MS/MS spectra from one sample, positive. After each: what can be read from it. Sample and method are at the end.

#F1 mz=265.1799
strong (>30%): 265.1795 [C16H25O3+ (precursor)] 165.0909 [C10H13O2+ (loss of C6H12O)] 147.0803 [C10H11O+ (loss of C6H14O2)]
medium (5-30%): 95.0859 [C7H11+ (loss of C9H14O3)] 81.0704 [C6H9+ (loss of C10H16O3)] 83.0497 [C5H7O+ (loss of C11H18O2)] 119.0857 [C9H11+ (loss of C7H14O3)] 107.0858 [C8H11+ (loss of C8H14O3)] 109.1014 [C8H13+ (loss of C8H12O3)] 121.1013 99.0808 [C6H11O+ (loss of C10H14O2)] 93.0703 [C7H9+ (loss of C9H16O3)] 135.0804 83.0861 [C6H11+ (loss of C10H14O3)] 247.1727 123.0441 [C7H7O2+ (loss of C9H18O)] 195.1015 [C11H15O3+ (loss of C5H10)] 123.0806 167.1064 [C10H15O2+ (loss of C6H10O)] 135.1169 [C10H15+ (loss of C6H10O3)] 133.1012 111.0807 [C7H11O+ (loss of C9H14O2)]
Call: Ion formula C16H25O3+; adduct and structure open. Eluted at 5.1 min.

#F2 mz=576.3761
strong (>30%): 125.0962 227.1275 [C12H19O4+] 189.1119 [C9H17O4+] 109.1014 [C8H13+] 97.1016 [C7H13+] 399.2372 [C21H35O7+ (loss of C8H19NO3)] 369.2267 [C20H33O6+] 541.3370 [C29H49O9+ (loss of H2O + NH3)] 107.0858 [C8H11+] 245.1419 [C15H19NO2+•]
medium (5-30%): 81.0704 [C6H9+] 173.1192 [C12H15N+•] 83.0861 [C6H11+] 95.0859 [C7H11+] 387.2379 [C20H35O7+ (loss of C9H19NO3)] 371.2429 [C20H35O6+] 99.0445 [C5H7O2+] 229.1431 [C12H21O4+] 93.0704 [C7H9+] 153.0911 [C9H13O2+] 171.1021 [C9H15O3+] 542.3438 [C29H50O9+•]
Call: Ion formula C29H54NO10+; adduct and structure open. Eluted at 5.0 min.

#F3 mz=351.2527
strong (>30%): 95.0859 [C7H11+] 81.0704 [C6H9+] 93.0703 [C7H9+] 107.0858 [C8H11+] 151.1117 [C10H15O+] 109.1015 [C8H13+] 89.0602 277.2160 [C18H29O2+ (loss of C3H6O2)] 121.1013 135.1168 [C10H15+] 292.2269 79.0548 [C6H7+] 95.0496 [C6H7O+] 105.0702 [C8H9+] 140.0375 147.1168 [C11H15+] 133.1011 99.0808 [C6H11O+] 261.2211 179.1429 [C12H19O+ (loss of C9H16O3)] 293.2156 119.0857 [C9H11+]
Call: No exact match. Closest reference: FA 18:3;O ([M+H]+ 295.2268), shifted by +56.0262 (+C3H4O). So [M+H]+ of C21H34O4. The link is tentative. Eluted at 5.2 min.

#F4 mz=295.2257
strong (>30%): 277.2156 [C18H29O2+ (loss of H2O)] 81.0704 [C6H9+] 95.0859 [C7H11+] 109.1015 [C8H13+ (loss of C10H18O3)] 93.0703 [C7H9+] 107.0858 [C8H11+ (loss of C10H20O3)] 295.2253 [C18H31O3+ (precursor)] 121.1013 119.0857 [C9H11+ (loss of C9H20O3)] 133.1012 135.1169 [C10H15+ (loss of C8H16O3)] 83.0860 [C6H11+] 125.0961 97.1015 [C7H13+ (loss of C11H18O3)] 99.0808 [C6H11O+ (loss of C12H20O2)] 79.0548 [C6H7+] 151.1135 105.0702 [C8H9+ (loss of C10H22O3)] 95.0496 [C6H7O+] 109.0651 91.0546 [C7H7+] 141.1273
Call: C18H30O3, [M+H]+: FA 18:3;O or an isomer (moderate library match). Compound class: fatty acid. Eluted at 5.0 min.

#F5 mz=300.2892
strong (>30%): 300.2893 [C18H38NO2+ (precursor)]
medium (5-30%): 104.0709 [C4H10NO2+ (loss of C14H28)] 226.2162 [C14H28NO+ (loss of C4H10O)]
weak (<5%): 85.1017 [C6H13+] 105.0743
Call: Ion formula C18H38NO2+; adduct and structure open. Class: Carboxylic acids and derivatives. Eluted at 5.1 min.
Chance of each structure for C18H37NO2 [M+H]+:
  2-[dimethyl(tetradecyl)azaniumyl]acetate, CCCCCCCCCCCCCC[N+](C)(C)CC(=O)[O-]: 0.30
  not listed: 0.70

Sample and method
Source given for the study: environmental samples
Mass spectrometer: Q-Exactive
Preparation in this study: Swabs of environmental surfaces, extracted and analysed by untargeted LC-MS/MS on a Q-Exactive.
Material: environmental swab
Setting: human habitat
Title: MS Human Habitat Group 2
Keywords: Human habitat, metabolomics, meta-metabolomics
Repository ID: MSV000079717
